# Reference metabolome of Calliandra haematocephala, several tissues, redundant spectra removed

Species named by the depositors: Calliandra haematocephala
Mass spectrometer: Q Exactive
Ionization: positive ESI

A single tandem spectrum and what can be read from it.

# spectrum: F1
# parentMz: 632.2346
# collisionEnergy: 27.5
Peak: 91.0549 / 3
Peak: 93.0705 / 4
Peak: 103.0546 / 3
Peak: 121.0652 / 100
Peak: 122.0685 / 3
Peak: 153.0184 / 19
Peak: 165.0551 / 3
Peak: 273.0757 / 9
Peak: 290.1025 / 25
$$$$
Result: Not annotated.
